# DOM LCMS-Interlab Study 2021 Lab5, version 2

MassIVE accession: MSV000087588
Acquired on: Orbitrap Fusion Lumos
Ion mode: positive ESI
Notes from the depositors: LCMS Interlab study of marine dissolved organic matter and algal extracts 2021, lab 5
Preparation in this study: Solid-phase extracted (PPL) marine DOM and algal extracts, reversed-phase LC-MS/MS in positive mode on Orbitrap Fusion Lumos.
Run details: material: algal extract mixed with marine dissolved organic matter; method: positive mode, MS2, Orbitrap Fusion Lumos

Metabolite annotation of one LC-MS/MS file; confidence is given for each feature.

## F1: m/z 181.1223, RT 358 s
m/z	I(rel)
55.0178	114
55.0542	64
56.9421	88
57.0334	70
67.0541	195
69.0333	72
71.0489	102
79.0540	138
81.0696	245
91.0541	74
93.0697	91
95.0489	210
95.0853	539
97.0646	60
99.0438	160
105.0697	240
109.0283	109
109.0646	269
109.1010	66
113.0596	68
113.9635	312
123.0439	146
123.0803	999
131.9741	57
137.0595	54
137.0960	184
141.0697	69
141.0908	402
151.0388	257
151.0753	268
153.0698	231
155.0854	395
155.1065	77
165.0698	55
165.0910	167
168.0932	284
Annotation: Fragments: 141.0908 C8H13O2+, 123.0803 C8H11O+, 95.0853 C7H11+. The ion is C11H17O2+. Confidence 0.97.

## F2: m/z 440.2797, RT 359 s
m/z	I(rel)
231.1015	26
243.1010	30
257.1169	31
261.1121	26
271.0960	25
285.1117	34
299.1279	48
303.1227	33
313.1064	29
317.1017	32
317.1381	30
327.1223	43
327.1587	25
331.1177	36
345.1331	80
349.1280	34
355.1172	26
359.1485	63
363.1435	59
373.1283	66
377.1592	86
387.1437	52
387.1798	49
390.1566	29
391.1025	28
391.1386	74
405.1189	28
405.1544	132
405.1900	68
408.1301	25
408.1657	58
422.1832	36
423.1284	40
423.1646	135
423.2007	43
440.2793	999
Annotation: No annotation.

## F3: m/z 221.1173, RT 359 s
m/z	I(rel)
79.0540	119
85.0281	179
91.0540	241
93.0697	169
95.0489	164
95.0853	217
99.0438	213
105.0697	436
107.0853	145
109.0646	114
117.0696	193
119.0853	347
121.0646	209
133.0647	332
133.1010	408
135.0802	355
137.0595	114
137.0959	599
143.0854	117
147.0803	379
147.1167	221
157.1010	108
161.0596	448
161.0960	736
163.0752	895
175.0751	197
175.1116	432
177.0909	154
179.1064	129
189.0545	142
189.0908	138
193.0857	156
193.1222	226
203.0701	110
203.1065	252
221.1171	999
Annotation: Assigned ions: 163.0752 C10H11O2+, 161.0960 C11H13O+, 137.0959 C9H13O+. The ion is C13H17O3+. Confidence 1.00.
Chance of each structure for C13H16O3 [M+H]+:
- CC(=O)C=CC12OC1(C)C=CC(=O)C2(C)C, p=0.34
- something else, p=0.66

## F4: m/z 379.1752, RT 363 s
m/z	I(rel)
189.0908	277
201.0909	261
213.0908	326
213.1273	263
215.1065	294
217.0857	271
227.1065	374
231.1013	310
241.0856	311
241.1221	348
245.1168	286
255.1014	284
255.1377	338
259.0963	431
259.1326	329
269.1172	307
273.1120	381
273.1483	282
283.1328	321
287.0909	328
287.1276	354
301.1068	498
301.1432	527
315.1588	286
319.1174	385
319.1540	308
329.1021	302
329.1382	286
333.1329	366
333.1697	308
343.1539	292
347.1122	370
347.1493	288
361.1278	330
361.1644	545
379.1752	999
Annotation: Assigned ions: 361.1644 C20H25O6+, 301.1432 C18H21O4+, 301.1068 C17H17O5+, 259.0963 C15H15O4+. C20H27O7+; most likely C20H26O7 as [M+H]+. No structure assigned. Confidence 0.93.

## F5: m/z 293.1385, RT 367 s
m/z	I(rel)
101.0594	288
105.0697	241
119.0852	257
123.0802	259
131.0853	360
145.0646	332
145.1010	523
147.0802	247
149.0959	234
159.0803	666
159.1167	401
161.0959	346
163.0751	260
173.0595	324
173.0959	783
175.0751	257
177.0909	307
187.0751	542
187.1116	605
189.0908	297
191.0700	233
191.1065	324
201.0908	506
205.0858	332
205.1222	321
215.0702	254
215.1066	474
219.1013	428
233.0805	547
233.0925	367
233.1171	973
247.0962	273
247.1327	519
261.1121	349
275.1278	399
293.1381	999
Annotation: The ion is C16H21O5+. Confidence 1.00.

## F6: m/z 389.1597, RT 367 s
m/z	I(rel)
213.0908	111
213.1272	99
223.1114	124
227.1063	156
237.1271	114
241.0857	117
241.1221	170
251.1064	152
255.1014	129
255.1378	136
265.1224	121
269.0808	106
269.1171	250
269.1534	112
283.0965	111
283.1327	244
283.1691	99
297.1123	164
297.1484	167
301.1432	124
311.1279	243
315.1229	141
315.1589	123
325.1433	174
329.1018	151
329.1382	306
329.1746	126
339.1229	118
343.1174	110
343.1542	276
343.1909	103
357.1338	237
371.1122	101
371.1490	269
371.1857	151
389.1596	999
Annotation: The ion is C21H25O7+. Confidence 0.99.

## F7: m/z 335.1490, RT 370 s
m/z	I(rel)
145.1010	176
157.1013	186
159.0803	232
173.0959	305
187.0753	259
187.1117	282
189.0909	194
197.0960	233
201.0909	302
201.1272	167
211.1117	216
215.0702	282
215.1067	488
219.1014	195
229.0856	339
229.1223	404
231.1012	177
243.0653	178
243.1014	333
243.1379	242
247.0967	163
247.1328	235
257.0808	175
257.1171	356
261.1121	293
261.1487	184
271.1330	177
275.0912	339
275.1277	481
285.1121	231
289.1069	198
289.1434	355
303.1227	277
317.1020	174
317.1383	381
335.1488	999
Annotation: The ion is C18H23O6+. Confidence 1.00.

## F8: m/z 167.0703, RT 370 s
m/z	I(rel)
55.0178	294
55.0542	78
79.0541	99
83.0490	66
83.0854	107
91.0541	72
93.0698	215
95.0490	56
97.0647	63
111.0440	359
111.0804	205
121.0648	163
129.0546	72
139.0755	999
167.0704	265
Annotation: The ion is C9H11O3+. Confidence 1.00.

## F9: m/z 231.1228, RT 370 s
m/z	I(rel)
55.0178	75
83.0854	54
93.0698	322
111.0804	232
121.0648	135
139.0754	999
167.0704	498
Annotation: Peaks explained: 167.0704 C9H11O3+, 139.0754 C8H11O2+, 93.0698 C7H9+. C11H19O5+; most likely C11H18O5 as [M+H]+. No structure assigned. Confidence 0.98.
Chance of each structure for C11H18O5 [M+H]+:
- dimethyl 4-oxononanedioate, COC(=O)CCCCC(=O)CCC(=O)OC, p=0.18
- something else, p=0.82

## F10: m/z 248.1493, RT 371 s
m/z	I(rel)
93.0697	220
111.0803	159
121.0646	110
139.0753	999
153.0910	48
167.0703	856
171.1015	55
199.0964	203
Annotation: Fragment formulas: 199.0964 C10H15O4+, 167.0703 C9H11O3+, 139.0753 C8H11O2+, 93.0697 C7H9+. C11H22NO5+; most likely C11H18O5 as [M+NH4]+. No structure assigned. Confidence 0.99.

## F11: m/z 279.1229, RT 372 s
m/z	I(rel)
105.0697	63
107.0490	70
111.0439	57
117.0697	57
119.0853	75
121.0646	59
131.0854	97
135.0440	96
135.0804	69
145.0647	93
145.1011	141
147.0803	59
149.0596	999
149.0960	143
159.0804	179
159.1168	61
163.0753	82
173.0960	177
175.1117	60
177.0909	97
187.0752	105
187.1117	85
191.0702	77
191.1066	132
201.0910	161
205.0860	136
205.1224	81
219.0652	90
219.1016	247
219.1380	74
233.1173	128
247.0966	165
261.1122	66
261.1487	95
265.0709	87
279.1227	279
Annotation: The ion is C15H19O5+. Confidence 1.00.

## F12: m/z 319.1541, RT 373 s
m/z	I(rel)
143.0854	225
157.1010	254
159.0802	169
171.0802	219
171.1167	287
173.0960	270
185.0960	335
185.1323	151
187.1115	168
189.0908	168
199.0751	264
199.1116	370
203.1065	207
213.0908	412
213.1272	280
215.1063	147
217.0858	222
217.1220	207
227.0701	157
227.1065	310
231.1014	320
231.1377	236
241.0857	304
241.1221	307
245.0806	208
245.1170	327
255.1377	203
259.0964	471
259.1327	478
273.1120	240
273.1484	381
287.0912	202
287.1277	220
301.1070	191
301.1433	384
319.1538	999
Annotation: The ion is C18H23O5+. Confidence 1.00.

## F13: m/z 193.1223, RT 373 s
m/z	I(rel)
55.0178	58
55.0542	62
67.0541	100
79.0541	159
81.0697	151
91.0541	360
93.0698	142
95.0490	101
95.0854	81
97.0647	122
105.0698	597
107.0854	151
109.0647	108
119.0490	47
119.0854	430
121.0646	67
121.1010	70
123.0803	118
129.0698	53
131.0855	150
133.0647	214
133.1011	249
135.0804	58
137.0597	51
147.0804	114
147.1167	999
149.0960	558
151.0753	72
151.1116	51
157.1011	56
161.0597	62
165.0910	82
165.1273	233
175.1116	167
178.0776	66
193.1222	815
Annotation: Peaks explained: 149.0960 C10H13O+, 147.1167 C11H15+, 119.0854 C9H11+, 105.0698 C8H9+. The ion is C12H17O2+. Confidence 1.00.

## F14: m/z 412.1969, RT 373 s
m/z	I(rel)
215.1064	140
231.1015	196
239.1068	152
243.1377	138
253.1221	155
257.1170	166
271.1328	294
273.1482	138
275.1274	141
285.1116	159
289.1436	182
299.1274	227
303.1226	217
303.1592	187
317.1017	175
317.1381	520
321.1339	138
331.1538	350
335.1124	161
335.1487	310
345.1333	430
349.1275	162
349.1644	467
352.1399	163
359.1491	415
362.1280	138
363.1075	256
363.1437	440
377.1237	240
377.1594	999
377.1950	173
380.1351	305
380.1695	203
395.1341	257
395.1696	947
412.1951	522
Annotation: Peaks explained: 395.1696 C20H27O8+, 377.1594 C20H25O7+, 317.1381 C18H21O5+. The ion is C20H30NO8+. Confidence 1.00.

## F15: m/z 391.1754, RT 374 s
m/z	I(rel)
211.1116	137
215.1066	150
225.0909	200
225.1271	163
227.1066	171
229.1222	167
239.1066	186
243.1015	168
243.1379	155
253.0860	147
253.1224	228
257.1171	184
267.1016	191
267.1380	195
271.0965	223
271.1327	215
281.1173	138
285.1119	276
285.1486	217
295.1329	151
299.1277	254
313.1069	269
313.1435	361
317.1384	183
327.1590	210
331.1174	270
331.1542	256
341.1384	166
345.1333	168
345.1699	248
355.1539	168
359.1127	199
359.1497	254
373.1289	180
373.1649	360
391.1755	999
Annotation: Peaks explained: 373.1649 C21H25O6+, 313.1435 C19H21O4+, 285.1119 C17H17O4+. The ion is C21H27O7+. Confidence 0.95.

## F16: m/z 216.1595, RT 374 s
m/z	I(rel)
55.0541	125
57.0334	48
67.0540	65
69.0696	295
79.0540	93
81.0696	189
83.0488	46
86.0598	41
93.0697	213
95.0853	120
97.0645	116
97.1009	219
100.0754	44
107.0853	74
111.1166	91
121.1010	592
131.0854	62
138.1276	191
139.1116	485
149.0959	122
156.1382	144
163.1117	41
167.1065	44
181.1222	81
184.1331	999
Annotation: The ion is C11H22NO3+. Likely class: Fatty Acyls. Confidence 1.00.

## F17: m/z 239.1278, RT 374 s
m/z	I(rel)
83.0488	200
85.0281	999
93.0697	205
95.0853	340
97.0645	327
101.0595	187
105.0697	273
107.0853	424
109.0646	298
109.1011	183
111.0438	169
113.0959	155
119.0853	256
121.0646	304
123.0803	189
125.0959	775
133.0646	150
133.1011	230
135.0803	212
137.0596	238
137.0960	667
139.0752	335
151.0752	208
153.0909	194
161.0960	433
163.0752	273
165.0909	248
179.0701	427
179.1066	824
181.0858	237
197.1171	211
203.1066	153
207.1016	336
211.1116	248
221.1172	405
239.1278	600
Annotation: C13H19O4+; most likely C13H18O4 as [M+H]+. No structure assigned. Confidence 0.95.

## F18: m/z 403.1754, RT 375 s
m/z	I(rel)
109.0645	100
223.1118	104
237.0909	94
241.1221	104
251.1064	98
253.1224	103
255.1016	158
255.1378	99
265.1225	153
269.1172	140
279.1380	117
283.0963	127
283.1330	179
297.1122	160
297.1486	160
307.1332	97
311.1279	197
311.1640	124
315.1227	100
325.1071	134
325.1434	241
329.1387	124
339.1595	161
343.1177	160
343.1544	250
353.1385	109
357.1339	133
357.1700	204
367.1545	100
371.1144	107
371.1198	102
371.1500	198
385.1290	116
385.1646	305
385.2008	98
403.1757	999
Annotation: The ion is C22H27O7+. Confidence 1.00.
